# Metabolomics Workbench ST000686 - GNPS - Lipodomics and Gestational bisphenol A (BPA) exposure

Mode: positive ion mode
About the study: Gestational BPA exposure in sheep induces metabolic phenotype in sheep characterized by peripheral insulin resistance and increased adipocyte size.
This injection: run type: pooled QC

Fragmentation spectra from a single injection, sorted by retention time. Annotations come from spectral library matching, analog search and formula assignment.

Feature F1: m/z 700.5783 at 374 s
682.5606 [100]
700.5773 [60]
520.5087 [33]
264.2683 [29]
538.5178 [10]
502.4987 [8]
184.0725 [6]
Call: The precursor loses H2O (water) to 682.5606, C6H12O6 (a hexose) to 520.5087. Characteristic ions: 264.2683 d18:1 sphingoid base. C40H77NO8, [M+H]+: HexCer 18:1;O2/16:0 or an isomer (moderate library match). Belongs to hexosylceramide.

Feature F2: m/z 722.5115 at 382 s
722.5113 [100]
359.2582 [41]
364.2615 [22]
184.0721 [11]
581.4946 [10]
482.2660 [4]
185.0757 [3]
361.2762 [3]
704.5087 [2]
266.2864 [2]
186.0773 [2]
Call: Fragment formulas: 581.4946 C39H65O3+, 482.2660 C25H41NO6P+, 359.2582 C23H35O3+, 184.0721 C5H15NO4P+. Composition C41H73NO7P+; not identified further. Class: Glycerophospholipids.

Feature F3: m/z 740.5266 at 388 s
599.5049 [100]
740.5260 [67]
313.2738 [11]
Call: Fragment formulas: 599.5049 C39H67O4+, 313.2738 C19H37O3+. PE 36:4, C41H74NO8P, [M+H]+; phosphatidylethanolamine by its class-specific fragments.

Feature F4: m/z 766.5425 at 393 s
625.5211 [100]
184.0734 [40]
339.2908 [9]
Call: Fragment formulas: 625.5211 C41H69O4+, 184.0734 C5H15NO4P+. Composition C43H77NO8P+; not identified further. Class: Glycerophospholipids.

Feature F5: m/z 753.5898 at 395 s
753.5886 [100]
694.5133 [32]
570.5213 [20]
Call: [M+Na]+ of SM 36:1;O2, C41H83N2O6P.

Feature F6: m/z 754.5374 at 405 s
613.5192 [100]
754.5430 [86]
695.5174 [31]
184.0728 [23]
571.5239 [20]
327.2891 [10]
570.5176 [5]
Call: Main product ions: 613.5192 C40H69O4+, 327.2891 C20H39O3+, 184.0728 C5H15NO4P+. Level 4: C42H77NO8P+.

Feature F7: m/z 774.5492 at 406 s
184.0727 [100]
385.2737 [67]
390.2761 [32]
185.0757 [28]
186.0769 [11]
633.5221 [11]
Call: Peaks explained: 385.2737 C25H37O3+, 184.0727 C5H15NO4P+. Composition C45H77NO7P+; not identified further. Class: Glycerophospholipids.

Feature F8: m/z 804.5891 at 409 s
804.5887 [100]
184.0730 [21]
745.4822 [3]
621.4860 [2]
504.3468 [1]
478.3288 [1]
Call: Fragment formulas: 504.3468 C26H51NO6P+, 478.3288 C24H49NO6P+, 184.0730 C5H15NO4P+. Formula only (level 4): ion C47H83NO7P+; adduct uncertain.
